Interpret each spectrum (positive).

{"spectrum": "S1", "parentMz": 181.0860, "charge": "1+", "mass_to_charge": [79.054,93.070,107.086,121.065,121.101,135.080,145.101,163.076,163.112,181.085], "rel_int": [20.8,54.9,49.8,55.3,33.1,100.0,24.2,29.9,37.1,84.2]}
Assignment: Ion formula C10H13O3+; adduct and structure open. May be an in-source fragment. (p = 1.00). Elutes at 63 s.
Annotated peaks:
- m/z 181.085 precursor
- m/z 163.076 C10H11O2+ (H2O lost)
- m/z 135.080 C9H11O+ (CH2O2 lost)
- m/z 121.065 C8H9O+ (C2H4O2 lost)
- m/z 107.086 C8H11+ (C2H2O3 lost)
- m/z 93.070 C7H9+ (C3H4O3 lost)
- m/z 79.054 C6H7+

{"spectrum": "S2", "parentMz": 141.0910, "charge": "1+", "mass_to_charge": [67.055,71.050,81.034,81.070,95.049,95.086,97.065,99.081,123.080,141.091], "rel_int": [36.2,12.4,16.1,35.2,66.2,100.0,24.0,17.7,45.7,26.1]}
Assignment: C8H13O2+; most likely C8H12O2 as [M+H]+. No structure assigned. (p = 0.79). Elutes at 63 s.
Annotated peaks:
- m/z 141.091 precursor
- m/z 123.080 C8H11O+ (H2O lost)
- m/z 99.081 C6H11O+ (C2H2O lost)
- m/z 97.065 C6H9O+ (C2H4O lost)
- m/z 95.086 C7H11+ (CH2O2 lost)
- m/z 95.049 C6H7O+ (C2H6O lost)
- m/z 81.070 C6H9+ (C2H4O2 lost)
- m/z 81.034 C5H5O+ (C3H8O lost)
- m/z 71.050 C4H7O+ (C4H6O lost)
- m/z 67.055 C5H7+ (C3H6O2 lost)

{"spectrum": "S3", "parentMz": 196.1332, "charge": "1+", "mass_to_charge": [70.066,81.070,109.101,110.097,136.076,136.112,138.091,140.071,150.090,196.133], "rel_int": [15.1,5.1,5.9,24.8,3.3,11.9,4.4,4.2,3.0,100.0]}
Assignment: Ion formula C11H18NO2+; adduct and structure open. (p = 0.99). Elutes at 67 s.
Annotated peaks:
- m/z 196.133 precursor
- m/z 140.071 C7H10NO2+ (C4H8 lost)
- m/z 138.091 C8H12NO+ (C3H6O lost)
- m/z 136.112 C9H14N+ (C2H4O2 lost)
- m/z 136.076 C8H10NO+ (C3H8O lost)
- m/z 110.097 C7H12N+ (C4H6O2 lost)
- m/z 109.101 C8H13+ (C3H5NO2 lost)
- m/z 81.070 C6H9+
- m/z 70.066 C4H8N+

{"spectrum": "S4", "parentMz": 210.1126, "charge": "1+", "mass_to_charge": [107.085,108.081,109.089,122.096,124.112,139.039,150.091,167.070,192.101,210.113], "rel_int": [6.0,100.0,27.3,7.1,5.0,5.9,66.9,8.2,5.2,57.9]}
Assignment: Ion formula C11H16NO3+; adduct and structure open. (p = 0.99). Elutes at 68 s.
Annotated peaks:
- m/z 210.113 precursor
- m/z 192.101 C11H14NO2+ (H2O lost)
- m/z 167.070 C9H11O3+ (C2H5N lost)
- m/z 150.091 C9H12NO+ (C2H4O2 lost)
- m/z 139.039 C7H7O3+ (C4H9N lost)
- m/z 124.112 C8H14N+ (C3H2O3 lost)
- m/z 122.096 C8H12N+ (C3H4O3 lost)
- m/z 108.081 C7H10N+
- m/z 107.085 C8H11+

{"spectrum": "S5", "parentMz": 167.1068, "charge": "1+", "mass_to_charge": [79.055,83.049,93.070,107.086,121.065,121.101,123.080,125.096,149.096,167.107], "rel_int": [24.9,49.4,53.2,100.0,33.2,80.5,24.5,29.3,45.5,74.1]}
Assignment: Ion formula C10H15O2+; adduct and structure open. (p = 1.00). Elutes at 66 s.
Annotated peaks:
- m/z 167.107 precursor
- m/z 149.096 C10H13O+ (H2O lost)
- m/z 125.096 C8H13O+ (C2H2O lost)
- m/z 123.080 C8H11O+ (C2H4O lost)
- m/z 121.065 C8H9O+ (C2H6O lost)
- m/z 107.086 C8H11+ (C2H4O2 lost)
- m/z 93.070 C7H9+ (C3H6O2 lost)
- m/z 83.049 C5H7O+ (C5H8O lost)
- m/z 79.055 C6H7+ (C4H8O2 lost)

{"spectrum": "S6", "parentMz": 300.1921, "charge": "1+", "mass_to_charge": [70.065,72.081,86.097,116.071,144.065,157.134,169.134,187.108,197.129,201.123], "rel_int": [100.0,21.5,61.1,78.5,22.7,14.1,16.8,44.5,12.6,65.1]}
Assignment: C14H26N3O4+; most likely C14H25N3O4 as [M+H]+. No structure assigned. (p = 0.98). Elutes at 62 s.
Annotated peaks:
- m/z 201.123 C9H17N2O3+ (C5H9NO lost)
- m/z 197.129 C10H17N2O2+
- m/z 187.108 C8H15N2O3+
- m/z 169.134 C9H17N2O+
- m/z 157.134 C8H17N2O+
- m/z 144.065 C6H10NO3+
- m/z 116.071 C5H10NO2+
- m/z 86.097 C5H12N+
- m/z 72.081 C4H10N+
- m/z 70.065 C4H8N+

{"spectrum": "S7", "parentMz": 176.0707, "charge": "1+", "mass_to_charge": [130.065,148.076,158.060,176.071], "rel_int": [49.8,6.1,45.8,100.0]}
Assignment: C10H10NO2+; most likely C10H9NO2 as [M+H]+. No structure assigned. (p = 0.95). Elutes at 70 s.
Annotated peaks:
- m/z 176.071 precursor
- m/z 158.060 C10H8NO+ (H2O lost)
- m/z 148.076 C9H10NO+ (CO lost)
- m/z 130.065 C9H8N+ (CH2O2 lost)

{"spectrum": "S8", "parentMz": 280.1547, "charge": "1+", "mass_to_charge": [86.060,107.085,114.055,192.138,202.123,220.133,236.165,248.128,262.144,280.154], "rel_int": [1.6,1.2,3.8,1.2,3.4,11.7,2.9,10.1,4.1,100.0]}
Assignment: Ion formula C15H22NO4+; adduct and structure open. (p = 0.99). Elutes at 70 s.
Annotated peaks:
- m/z 280.154 precursor
- m/z 262.144 C15H20NO3+ (H2O lost)
- m/z 248.128 C14H18NO3+ (CH4O lost)
- m/z 236.165 C14H22NO2+ (CO2 lost)
- m/z 220.133 C13H18NO2+ (C2H4O2 lost)
- m/z 202.123 C13H16NO+ (C2H6O3 lost)
- m/z 192.138 C12H18NO+ (C3H4O3 lost)
- m/z 114.055 C5H8NO2+
- m/z 107.085 C8H11+
- m/z 86.060 C4H8NO+

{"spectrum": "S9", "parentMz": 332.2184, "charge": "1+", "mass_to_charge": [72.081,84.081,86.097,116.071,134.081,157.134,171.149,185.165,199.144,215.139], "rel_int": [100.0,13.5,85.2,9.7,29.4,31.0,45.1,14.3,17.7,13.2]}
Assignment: C15H30N3O5+; most likely C15H29N3O5 as [M+H]+. No structure assigned. (p = 0.97). Elutes at 67 s.
Annotated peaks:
- m/z 215.139 C10H19N2O3+
- m/z 199.144 C10H19N2O2+
- m/z 185.165 C10H21N2O+
- m/z 171.149 C9H19N2O+
- m/z 157.134 C8H17N2O+
- m/z 134.081 C5H12NO3+
- m/z 116.071 C5H10NO2+
- m/z 86.097 C5H12N+
- m/z 84.081 C5H10N+
- m/z 72.081 C4H10N+

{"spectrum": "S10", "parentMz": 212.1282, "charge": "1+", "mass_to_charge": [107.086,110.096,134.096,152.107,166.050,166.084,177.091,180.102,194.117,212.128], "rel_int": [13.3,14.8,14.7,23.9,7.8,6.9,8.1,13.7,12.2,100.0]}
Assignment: Ion formula C11H18NO3+; adduct and structure open. (p = 0.98). Elutes at 66 s.
Annotated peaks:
- m/z 212.128 precursor
- m/z 194.117 C11H16NO2+ (H2O lost)
- m/z 180.102 C10H14NO2+ (CH4O lost)
- m/z 177.091 C11H13O2+ (H2O + NH3 lost)
- m/z 152.107 C9H14NO+ (C2H4O2 lost)
- m/z 134.096 C9H12N+ (C2H6O3 lost)
- m/z 110.096 C7H12N+
- m/z 107.086 C8H11+

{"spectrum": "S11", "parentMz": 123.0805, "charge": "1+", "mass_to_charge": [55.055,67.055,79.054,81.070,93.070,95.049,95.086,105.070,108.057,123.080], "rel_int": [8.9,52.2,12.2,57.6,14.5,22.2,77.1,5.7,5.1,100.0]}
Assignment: Ion formula C8H11O+; adduct and structure open. (p = 1.00). Elutes at 65 s.
Annotated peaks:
- m/z 123.080 precursor
- m/z 105.070 C8H9+ (H2O lost)
- m/z 95.086 C7H11+ (CO lost)
- m/z 95.049 C6H7O+ (C2H4 lost)
- m/z 93.070 C7H9+ (CH2O lost)
- m/z 81.070 C6H9+ (C2H2O lost)
- m/z 79.054 C6H7+ (C2H4O lost)
- m/z 67.055 C5H7+ (C3H4O lost)
- m/z 55.055 C4H7+ (C4H4O lost)

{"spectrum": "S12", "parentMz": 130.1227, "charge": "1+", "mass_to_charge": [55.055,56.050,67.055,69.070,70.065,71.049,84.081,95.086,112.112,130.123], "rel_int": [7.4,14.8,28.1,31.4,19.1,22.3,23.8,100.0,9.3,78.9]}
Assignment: Ion formula C7H16NO+; adduct and structure open. (p = 0.99). Elutes at 69 s.
Annotated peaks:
- m/z 130.123 precursor
- m/z 112.112 C7H14N+ (H2O lost)
- m/z 95.086 C7H11+ (H2O + NH3 lost)
- m/z 84.081 C5H10N+ (C2H6O lost)
- m/z 71.049 C4H7O+ (C3H9N lost)
- m/z 70.065 C4H8N+ (C3H8O lost)
- m/z 69.070 C5H9+ (C2H7NO lost)
- m/z 67.055 C5H7+ (C2H9NO lost)
- m/z 56.050 C3H6N+ (C4H10O lost)
- m/z 55.055 C4H7+ (C3H9NO lost)

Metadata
Source given for the study: environmental samples
Instrument: Q Exactive
Study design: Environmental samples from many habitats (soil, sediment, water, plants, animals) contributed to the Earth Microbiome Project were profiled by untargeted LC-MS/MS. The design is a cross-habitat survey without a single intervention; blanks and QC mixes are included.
Sample metadata: method: C18 reversed-phase, positive mode, Q Exactive DDA
Title: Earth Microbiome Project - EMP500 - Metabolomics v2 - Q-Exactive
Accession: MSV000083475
